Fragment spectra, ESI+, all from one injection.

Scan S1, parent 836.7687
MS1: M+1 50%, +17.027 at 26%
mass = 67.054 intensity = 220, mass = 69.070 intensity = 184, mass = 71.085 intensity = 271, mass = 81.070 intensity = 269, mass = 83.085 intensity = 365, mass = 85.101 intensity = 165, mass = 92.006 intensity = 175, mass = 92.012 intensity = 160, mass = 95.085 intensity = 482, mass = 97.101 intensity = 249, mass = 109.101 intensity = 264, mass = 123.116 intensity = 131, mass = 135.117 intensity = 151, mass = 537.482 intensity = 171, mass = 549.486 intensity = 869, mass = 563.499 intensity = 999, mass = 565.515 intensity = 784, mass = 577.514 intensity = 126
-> [M+NH4]+ of TG 49:1, C52H98O6 (rule-based lipid annotation). Elutes at 62 s. CE 30.
Annotated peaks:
- 549.486 C35H65O4+
- 135.117 C10H15+
- 123.116 C9H15+
- 109.101 C8H13+
- 97.101 C7H13+
- 95.085 C7H11+
- 85.101 C6H13+
- 83.085 C6H11+
- 81.070 C6H9+
- 71.085 C5H11+
- 69.070 C5H9+
- 67.054 C5H7+

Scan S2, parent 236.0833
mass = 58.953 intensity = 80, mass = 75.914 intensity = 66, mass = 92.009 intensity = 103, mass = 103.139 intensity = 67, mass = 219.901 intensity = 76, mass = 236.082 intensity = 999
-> Unknown. Elutes at 66 s. CE 30.

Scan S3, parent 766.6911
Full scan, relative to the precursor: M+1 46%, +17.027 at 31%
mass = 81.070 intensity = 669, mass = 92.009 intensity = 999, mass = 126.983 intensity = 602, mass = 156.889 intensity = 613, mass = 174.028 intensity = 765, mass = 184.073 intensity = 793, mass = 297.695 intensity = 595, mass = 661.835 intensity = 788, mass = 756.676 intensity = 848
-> No annotation. Elutes at 67 s. CE 30.

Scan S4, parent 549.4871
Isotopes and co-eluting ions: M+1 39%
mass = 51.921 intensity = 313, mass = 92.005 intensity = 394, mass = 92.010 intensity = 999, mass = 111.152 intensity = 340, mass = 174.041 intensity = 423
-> Unassigned. Elutes at 67 s. CE 30.

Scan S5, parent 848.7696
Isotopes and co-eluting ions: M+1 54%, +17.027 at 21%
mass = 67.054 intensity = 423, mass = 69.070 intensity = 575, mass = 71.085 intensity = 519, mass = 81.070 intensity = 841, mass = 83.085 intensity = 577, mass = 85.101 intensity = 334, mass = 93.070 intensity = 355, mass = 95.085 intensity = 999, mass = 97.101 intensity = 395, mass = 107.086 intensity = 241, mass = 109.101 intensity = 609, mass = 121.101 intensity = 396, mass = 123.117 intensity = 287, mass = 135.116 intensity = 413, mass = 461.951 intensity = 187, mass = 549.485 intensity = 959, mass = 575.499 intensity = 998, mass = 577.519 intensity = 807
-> Level 3: TG 50:2 | C53H98O6 | [M+NH4]+. Elutes at 69 s. CE 30.
Annotated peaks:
- 577.519 C37H69O4+
- 549.485 C35H65O4+
- 135.116 C10H15+
- 123.117 C9H15+
- 121.101 C9H13+
- 109.101 C8H13+
- 107.086 C8H11+
- 97.101 C7H13+
- 95.085 C7H11+
- 93.070 C7H9+
- 85.101 C6H13+
- 83.085 C6H11+
- 81.070 C6H9+
- 71.085 C5H11+
- 69.070 C5H9+
- 67.054 C5H7+

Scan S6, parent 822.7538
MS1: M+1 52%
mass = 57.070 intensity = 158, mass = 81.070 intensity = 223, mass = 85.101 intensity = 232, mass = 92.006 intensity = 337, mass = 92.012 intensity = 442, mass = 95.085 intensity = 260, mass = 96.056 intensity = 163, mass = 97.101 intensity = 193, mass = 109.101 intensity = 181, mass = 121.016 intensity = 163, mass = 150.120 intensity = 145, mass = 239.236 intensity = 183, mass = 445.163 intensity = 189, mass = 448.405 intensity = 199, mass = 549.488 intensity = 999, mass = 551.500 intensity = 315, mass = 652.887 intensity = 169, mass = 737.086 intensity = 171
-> triacylglycerol; TG 48:1; C51H96O6; [M+NH4]+. Only the total of carbons and double bonds is known. Elutes at 69 s. CE 30.
Annotated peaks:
- 551.500 C35H67O4+
- 549.488 C35H65O4+
- 448.405 C33H52+•
- 239.236 C16H31O+
- 109.101 C8H13+
- 97.101 C7H13+
- 95.085 C7H11+
- 85.101 C6H13+
- 81.070 C6H9+
- 57.070 C4H9+

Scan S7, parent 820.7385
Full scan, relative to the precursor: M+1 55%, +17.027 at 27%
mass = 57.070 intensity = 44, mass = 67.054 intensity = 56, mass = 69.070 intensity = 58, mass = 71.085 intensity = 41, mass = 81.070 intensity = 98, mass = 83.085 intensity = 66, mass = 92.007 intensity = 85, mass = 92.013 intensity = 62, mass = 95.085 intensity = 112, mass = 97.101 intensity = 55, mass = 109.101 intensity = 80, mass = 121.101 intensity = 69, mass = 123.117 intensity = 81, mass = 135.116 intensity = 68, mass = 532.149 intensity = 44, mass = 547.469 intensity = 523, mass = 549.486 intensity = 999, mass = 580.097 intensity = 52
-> Level 3: TG 48:2 | C51H94O6 | [M+NH4]+. Only the total of carbons and double bonds is known. Elutes at 69 s. CE 30.
Annotated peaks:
- 549.486 C35H65O4+
- 547.469 C35H63O4+
- 135.116 C10H15+
- 123.117 C9H15+
- 121.101 C9H13+
- 109.101 C8H13+
- 97.101 C7H13+
- 95.085 C7H11+
- 83.085 C6H11+
- 81.070 C6H9+
- 71.085 C5H11+
- 69.070 C5H9+
- 67.054 C5H7+
- 57.070 C4H9+

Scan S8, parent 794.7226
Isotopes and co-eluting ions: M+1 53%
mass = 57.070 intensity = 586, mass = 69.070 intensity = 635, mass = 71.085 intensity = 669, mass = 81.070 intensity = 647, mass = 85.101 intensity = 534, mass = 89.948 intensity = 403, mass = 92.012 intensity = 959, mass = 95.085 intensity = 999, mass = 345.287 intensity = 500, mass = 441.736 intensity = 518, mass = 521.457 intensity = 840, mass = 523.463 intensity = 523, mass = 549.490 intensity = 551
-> Ion formula C49H96NO6+; adduct and structure open. Class: Glycerolipids. (p = 1.00). Elutes at 69 s. CE 30.
Annotated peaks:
- 521.457 C33H61O4+
- 95.085 C7H11+
- 85.101 C6H13+
- 81.070 C6H9+
- 71.085 C5H11+
- 69.070 C5H9+
- 57.070 C4H9+

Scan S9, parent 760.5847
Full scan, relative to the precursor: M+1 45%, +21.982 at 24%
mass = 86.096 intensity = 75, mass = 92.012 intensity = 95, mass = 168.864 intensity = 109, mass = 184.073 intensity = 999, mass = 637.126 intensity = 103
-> phosphatidylcholine; PC 34:1; C42H82NO8P; [M+H]+. Elutes at 70 s. CE 30.
Annotated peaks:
- 184.073 C5H15NO4P+
- 86.096 C5H12N+

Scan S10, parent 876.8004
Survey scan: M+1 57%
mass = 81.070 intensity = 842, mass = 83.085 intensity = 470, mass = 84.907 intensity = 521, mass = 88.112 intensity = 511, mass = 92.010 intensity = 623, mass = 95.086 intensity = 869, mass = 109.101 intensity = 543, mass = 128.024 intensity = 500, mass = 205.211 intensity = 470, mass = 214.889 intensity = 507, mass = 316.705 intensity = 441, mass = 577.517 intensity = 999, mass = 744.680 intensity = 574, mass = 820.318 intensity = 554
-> Ion formula C55H106NO6+; adduct and structure open. Class: Glycerolipids. (p = 0.94). Elutes at 71 s. CE 30.
Annotated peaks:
- 577.517 C37H69O4+
- 109.101 C8H13+
- 95.086 C7H11+
- 83.085 C6H11+
- 81.070 C6H9+

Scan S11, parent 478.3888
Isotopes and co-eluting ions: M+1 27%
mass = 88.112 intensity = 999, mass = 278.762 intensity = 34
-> Ion formula C29H52NO4+; adduct and structure open. Class: Steroids and steroid derivatives. (p = 0.92). Elutes at 74 s. CE 30.
Annotated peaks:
- 88.112 C5H14N+

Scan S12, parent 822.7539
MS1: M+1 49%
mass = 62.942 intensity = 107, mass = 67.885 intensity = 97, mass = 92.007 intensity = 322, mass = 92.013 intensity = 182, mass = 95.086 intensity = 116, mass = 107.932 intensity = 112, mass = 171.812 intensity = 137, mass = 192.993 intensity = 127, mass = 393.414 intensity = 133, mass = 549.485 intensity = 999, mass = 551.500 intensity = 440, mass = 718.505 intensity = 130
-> Level 3: TG 48:1 | C51H96O6 | [M+NH4]+. Only the total of carbons and double bonds is known. Elutes at 75 s. CE 30.
Annotated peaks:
- 551.500 C35H67O4+
- 549.485 C35H65O4+
- 95.086 C7H11+

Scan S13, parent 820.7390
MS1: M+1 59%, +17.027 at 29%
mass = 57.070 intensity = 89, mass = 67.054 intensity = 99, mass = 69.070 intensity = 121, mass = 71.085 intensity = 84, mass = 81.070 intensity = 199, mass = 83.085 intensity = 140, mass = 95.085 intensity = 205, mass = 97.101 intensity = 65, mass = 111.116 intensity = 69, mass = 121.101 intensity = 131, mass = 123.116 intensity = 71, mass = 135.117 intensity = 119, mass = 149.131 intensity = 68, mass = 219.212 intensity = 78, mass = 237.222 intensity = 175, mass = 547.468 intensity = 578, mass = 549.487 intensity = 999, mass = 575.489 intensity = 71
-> triacylglycerol; TG 48:2; C51H94O6; [M+NH4]+. Only the total of carbons and double bonds is known. Elutes at 79 s. CE 30.
Annotated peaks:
- 549.487 C35H65O4+
- 237.222 C16H29O+
- 149.131 C11H17+
- 135.117 C10H15+
- 123.116 C9H15+
- 121.101 C9H13+
- 111.116 C8H15+
- 97.101 C7H13+
- 95.085 C7H11+
- 83.085 C6H11+
- 81.070 C6H9+
- 71.085 C5H11+
- 69.070 C5H9+
- 67.054 C5H7+
- 57.070 C4H9+

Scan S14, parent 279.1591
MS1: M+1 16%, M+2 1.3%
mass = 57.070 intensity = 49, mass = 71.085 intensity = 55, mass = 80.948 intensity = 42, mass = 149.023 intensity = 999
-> Ion formula C16H23O4+; adduct and structure open. Class: Benzene and substituted derivatives. (p = 1.00). Elutes at 81 s. CE 30.
Annotated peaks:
- 149.023 C8H5O3+ (C8H18O lost)
- 71.085 C5H11+
- 57.070 C4H9+

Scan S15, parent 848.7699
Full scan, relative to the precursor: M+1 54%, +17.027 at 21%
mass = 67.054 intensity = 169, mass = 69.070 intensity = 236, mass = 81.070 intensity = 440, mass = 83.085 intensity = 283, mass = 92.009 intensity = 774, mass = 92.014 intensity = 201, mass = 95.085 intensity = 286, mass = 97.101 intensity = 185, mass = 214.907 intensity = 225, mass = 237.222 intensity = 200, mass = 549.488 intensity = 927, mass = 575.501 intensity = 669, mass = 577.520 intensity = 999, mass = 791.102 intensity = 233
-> triacylglycerol; TG 50:2; C53H98O6; [M+NH4]+. Elutes at 84 s. CE 30.
Annotated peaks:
- 577.520 C37H69O4+
- 575.501 C37H67O4+
- 549.488 C35H65O4+
- 97.101 C7H13+
- 95.085 C7H11+
- 83.085 C6H11+
- 81.070 C6H9+
- 69.070 C5H9+
- 67.054 C5H7+

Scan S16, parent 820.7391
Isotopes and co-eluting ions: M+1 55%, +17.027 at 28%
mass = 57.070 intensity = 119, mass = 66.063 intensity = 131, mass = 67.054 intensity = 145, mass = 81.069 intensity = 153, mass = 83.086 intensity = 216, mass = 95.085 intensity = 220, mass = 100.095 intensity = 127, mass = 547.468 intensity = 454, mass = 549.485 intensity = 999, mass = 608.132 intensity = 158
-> Level 3: TG 48:2 | C51H94O6 | [M+NH4]+. Only the total of carbons and double bonds is known. Elutes at 85 s. CE 30.
Annotated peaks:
- 549.485 C35H65O4+
- 95.085 C7H11+
- 83.086 C6H11+
- 81.069 C6H9+
- 67.054 C5H7+
- 57.070 C4H9+

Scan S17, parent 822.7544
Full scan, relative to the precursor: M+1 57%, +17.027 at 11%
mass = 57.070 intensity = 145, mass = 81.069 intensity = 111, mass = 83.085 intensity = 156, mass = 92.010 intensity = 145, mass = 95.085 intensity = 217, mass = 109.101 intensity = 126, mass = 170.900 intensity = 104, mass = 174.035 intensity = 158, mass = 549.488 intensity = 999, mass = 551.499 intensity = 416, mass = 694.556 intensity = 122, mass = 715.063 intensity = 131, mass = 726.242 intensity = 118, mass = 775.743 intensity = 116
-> triacylglycerol; TG 48:1; C51H96O6; [M+NH4]+. Elutes at 89 s. CE 30.
Annotated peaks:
- 549.488 C35H65O4+
- 109.101 C8H13+
- 95.085 C7H11+
- 83.085 C6H11+
- 81.069 C6H9+
- 57.070 C4H9+

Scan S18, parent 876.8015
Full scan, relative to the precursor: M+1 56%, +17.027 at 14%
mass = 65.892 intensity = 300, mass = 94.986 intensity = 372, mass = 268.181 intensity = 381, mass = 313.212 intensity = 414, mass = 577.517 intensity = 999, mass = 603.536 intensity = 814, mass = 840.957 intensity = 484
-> [M+NH4]+ of TG 52:2, C55H102O6 (rule-based lipid annotation). Elutes at 90 s. CE 30.
Annotated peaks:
- 577.517 C37H69O4+
- 268.181 C19H24O+•

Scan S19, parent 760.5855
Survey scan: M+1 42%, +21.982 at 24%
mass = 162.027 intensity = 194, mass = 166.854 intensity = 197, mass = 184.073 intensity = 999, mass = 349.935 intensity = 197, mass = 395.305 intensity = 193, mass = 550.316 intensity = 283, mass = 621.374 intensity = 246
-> Fragments are those of a phosphatidylcholine. Mass fits PC 34:1, C42H82NO8P, as [M+H]+. Only the total of carbons and double bonds is known. Elutes at 99 s. CE 30.
Annotated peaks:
- 184.073 C5H15NO4P+

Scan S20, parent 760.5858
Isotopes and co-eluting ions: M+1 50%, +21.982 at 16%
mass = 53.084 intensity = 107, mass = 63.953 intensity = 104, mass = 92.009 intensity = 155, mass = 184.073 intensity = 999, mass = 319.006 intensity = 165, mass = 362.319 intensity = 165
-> PC 34:1, C42H82NO8P, [M+H]+; phosphatidylcholine by its class-specific fragments. Sum composition; the individual chains are not resolved. Elutes at 105 s. CE 30.
Annotated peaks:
- 184.073 C5H15NO4P+

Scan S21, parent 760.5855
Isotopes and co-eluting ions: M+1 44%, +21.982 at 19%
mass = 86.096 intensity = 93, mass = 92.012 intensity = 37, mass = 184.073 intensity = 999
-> Fragments are those of a phosphatidylcholine. Mass fits PC 34:1, C42H82NO8P, as [M+H]+. Sum composition; the individual chains are not resolved. Elutes at 125 s. CE 30.
Annotated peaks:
- 184.073 C5H15NO4P+
- 86.096 C5H12N+

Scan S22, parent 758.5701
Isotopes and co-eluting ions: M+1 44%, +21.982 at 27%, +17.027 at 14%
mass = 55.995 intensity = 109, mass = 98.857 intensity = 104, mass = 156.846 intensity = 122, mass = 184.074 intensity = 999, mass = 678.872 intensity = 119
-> Fragments are those of a phosphatidylcholine. Mass fits PC 34:2, C42H80NO8P, as [M+H]+. Elutes at 125 s. CE 30.
Annotated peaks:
- 184.074 C5H15NO4P+

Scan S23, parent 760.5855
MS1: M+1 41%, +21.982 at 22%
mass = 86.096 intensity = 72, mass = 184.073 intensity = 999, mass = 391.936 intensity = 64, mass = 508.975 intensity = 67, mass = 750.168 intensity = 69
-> PC 34:1, C42H82NO8P, [M+H]+; phosphatidylcholine by its class-specific fragments. Elutes at 131 s. CE 30.
Annotated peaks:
- 184.073 C5H15NO4P+
- 86.096 C5H12N+

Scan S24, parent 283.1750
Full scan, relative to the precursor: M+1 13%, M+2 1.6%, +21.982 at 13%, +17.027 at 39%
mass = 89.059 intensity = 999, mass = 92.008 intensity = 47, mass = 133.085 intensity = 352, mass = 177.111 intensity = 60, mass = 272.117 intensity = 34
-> [M+H]+ of C12H26O7: Hexaethylene glycol, OCCOCCOCCOCCOCCOCCO. Class: Organooxygen compounds. (p = 0.94). Elutes at 142 s. CE 30.
Annotated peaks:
- 177.111 C8H17O4+ (C4H10O3 lost)
- 133.085 C6H13O3+ (C6H14O4 lost)
- 89.059 C4H9O2+ (C8H18O5 lost)
Possible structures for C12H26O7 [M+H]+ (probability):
- 0.94 Hexaethylene glycol, OCCOCCOCCOCCOCCOCCO
- 0.06 none of these

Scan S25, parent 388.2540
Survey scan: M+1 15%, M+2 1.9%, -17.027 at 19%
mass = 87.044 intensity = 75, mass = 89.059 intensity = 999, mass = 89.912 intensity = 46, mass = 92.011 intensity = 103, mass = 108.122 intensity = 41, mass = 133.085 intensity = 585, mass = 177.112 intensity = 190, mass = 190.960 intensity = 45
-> [M+NH4]+ of C16H34O9: Octaethylene glycol, OCCOCCOCCOCCOCCOCCOCCOCCO. Class: Organooxygen compounds. (p = 0.91). Elutes at 142 s. CE 30.
Annotated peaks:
- 177.112 C8H17O4+
- 133.085 C6H13O3+
- 89.059 C4H9O2+
- 87.044 C4H7O2+
Possible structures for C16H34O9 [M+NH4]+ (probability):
- 0.91 Octaethylene glycol, OCCOCCOCCOCCOCCOCCOCCOCCO
- 0.09 none of these

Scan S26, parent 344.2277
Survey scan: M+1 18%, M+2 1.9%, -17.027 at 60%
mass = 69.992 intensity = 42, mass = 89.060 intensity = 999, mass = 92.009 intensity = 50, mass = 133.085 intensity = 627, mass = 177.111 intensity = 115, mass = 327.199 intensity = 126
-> [M+NH4]+ of C14H30O8: heptaethylene glycol, OCCOCCOCCOCCOCCOCCOCCO. Class: Organooxygen compounds. (p = 0.95). Elutes at 143 s. CE 30.
Annotated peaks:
- 177.111 C8H17O4+ (C6H17NO4 lost)
- 133.085 C6H13O3+
- 89.060 C4H9O2+
Possible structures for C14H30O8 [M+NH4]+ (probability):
- 0.95 heptaethylene glycol, OCCOCCOCCOCCOCCOCCOCCO
- 0.05 none of these

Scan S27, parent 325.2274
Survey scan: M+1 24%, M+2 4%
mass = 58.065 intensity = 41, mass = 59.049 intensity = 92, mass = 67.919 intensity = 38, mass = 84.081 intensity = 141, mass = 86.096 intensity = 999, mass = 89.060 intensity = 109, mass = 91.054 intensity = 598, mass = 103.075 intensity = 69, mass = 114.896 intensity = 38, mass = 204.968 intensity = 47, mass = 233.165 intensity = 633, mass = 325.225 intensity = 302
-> Denatonium, C21H29N2O, [M]+, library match (level 2). SMILES CC[N+](CC)(CC(=O)Nc1c(C)cccc1C)Cc1ccccc1 No standard was run, so an isomer is possible. Belongs to Carboxylic acids and derivatives. Elutes at 144 s. CE 30.
Annotated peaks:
- 325.225 C21H29N2O+ (precursor)
- 233.165 C14H21N2O+ (C7H8 lost)
- 91.054 C7H7+ benzyl/tropylium
- 86.096 C5H12N+
- 84.081 C5H10N+
- 58.065 C3H8N+

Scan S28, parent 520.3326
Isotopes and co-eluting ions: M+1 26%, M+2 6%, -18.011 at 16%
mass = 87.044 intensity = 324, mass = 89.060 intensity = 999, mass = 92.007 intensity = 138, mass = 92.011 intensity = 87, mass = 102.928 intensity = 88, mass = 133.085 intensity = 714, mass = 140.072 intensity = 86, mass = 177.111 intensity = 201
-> [M+NH4]+ of C22H46O12: undecaethylene glycol, OCCOCCOCCOCCOCCOCCOCCOCCOCCOCCOCCO. Class: Organooxygen compounds. (p = 0.94). Elutes at 145 s. CE 30.
Annotated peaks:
- 177.111 C8H17O4+
- 133.085 C6H13O3+
- 89.060 C4H9O2+
- 87.044 C4H7O2+
Possible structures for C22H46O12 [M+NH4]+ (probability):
- 0.94 undecaethylene glycol, OCCOCCOCCOCCOCCOCCOCCOCCOCCOCCOCCO
- 0.06 none of these

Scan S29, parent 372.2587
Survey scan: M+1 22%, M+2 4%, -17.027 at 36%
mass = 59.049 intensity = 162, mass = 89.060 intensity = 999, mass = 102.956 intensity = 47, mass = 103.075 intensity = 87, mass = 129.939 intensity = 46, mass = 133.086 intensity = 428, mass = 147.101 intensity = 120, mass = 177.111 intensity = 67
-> C16H38NO8+; most likely C16H34O8 as [M+NH4]+. No structure assigned. Class: Organooxygen compounds. (p = 0.98). Elutes at 145 s. CE 30.
Annotated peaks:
- 177.111 C8H17O4+ (C8H21NO4 lost)
- 147.101 C7H15O3+
- 133.086 C6H13O3+
- 103.075 C5H11O2+
- 89.060 C4H9O2+
- 59.049 C3H7O+
Possible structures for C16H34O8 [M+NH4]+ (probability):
- 0.08 COCCOCCOCCOCCOCCOCCOCCOC
- 0.06 CC(O)COC(C)COCCOCCOCCOCCOCCO (in silico)
- 0.04 OCCCOCCOCCOCCOCCOCCOCCCO
- 0.82 none of these

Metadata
Organism: Mus musculus
Instrument: Thermo Q Exactive Orbitrap
This injection: treatment: odd-chain fatty acid mix (FA 15:0, FA 17:0); strain: 3T3-L1; dose: 100 uM; genotype: wild type; material: differentiated adipocytes (cultured cells); time: 96 h
Title: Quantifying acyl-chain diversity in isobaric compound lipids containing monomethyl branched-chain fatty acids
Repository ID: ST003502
